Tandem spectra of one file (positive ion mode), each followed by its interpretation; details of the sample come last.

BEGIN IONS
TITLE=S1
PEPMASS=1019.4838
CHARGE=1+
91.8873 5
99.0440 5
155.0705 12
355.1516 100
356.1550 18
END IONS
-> No annotation. Elutes at 208 s.

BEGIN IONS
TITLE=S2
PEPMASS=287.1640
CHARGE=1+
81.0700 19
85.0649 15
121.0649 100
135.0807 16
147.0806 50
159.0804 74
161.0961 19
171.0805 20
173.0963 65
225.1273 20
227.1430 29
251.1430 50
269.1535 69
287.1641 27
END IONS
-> The ion is C18H23O3+. Elutes at 207 s.
Peaks: 81.0700 C6H9+; 85.0649 C5H9O+; 121.0649 C8H9O+ loss of C10H14O2; 135.0807 C9H11O+ loss of C9H12O2; 147.0806 C10H11O+ loss of C8H12O2; 159.0804 C11H11O+ loss of C7H12O2; 161.0961 C11H13O+ loss of C7H10O2; 171.0805 C12H11O+ loss of C6H12O2; 173.0963 C12H13O+ loss of C6H10O2; 225.1273 C16H17O+ loss of C2H6O2; 227.1430 C16H19O+ loss of C2H4O2; 251.1430 C18H19O+ loss of 2 H2O; 269.1535 C18H21O2+ loss of H2O; 287.1641 C18H23O3+ (precursor)

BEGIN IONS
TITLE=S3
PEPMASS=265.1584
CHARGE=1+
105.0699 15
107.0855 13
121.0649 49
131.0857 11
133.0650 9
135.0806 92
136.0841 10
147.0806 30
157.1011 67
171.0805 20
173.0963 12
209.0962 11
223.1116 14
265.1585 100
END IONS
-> The ion is C19H21O+. Elutes at 209 s.
Peaks: 105.0699 C8H9+ loss of C11H12O; 107.0855 C8H11+ loss of C11H10O; 121.0649 C8H9O+ loss of C11H12; 131.0857 C10H11+ loss of C9H10O; 133.0650 C9H9O+ loss of C10H12; 135.0806 C9H11O+ loss of C10H10; 147.0806 C10H11O+ loss of C9H10; 157.1011 C12H13+ loss of C7H8O; 171.0805 C12H11O+ loss of C7H10; 173.0963 C12H13O+ loss of C7H8; 209.0962 C15H13O+ loss of C4H8; 223.1116 C16H15O+ loss of C3H6; 265.1585 C19H21O+ (precursor)

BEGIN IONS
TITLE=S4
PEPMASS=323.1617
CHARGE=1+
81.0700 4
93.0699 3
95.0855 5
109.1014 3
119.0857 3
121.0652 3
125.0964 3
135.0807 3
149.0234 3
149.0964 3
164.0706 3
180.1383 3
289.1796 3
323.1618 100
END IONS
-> Likely formula C19H24O3 ([M+Na]+, ion C19H24NaO3+). This ion alone may not settle the call. Elutes at 209 s.
Peaks: 81.0700 C6H9+; 93.0699 C7H9+; 95.0855 C7H11+; 109.1014 C8H13+; 119.0857 C9H11+; 121.0652 C8H9O+; 125.0964 C8H13O+ loss of C11H11NaO2; 135.0807 C9H11O+ loss of C10H13NaO2; 149.0234 C8H5O3+ loss of C11H19Na; 149.0964 C10H13O+ loss of C9H11NaO2; 323.1618 C19H24NaO3+ (precursor)

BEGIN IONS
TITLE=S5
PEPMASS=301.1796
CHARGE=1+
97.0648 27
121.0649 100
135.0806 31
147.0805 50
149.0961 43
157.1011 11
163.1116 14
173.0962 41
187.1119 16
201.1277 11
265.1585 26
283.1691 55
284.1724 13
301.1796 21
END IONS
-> The ion is C19H25O3+. Elutes at 207 s.
Peaks: 97.0648 C6H9O+; 121.0649 C8H9O+ loss of C11H16O2; 135.0806 C9H11O+ loss of C10H14O2; 147.0805 C10H11O+ loss of C9H14O2; 149.0961 C10H13O+ loss of C9H12O2; 157.1011 C12H13+ loss of C7H12O3; 163.1116 C11H15O+ loss of C8H10O2; 173.0962 C12H13O+ loss of C7H12O2; 187.1119 C13H15O+ loss of C6H10O2; 201.1277 C14H17O+ loss of C5H8O2; 265.1585 C19H21O+ loss of 2 H2O; 283.1691 C19H23O2+ loss of H2O; 301.1796 C19H25O3+ (precursor)

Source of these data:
Source: Homo sapiens
Acquired on: Q Exactive
Study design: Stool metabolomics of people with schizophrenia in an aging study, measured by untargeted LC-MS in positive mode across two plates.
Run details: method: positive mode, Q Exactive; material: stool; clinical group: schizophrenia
Dataset: Schizophrenia and aging study
Keywords: Metabolomics, Stool, LC/MS
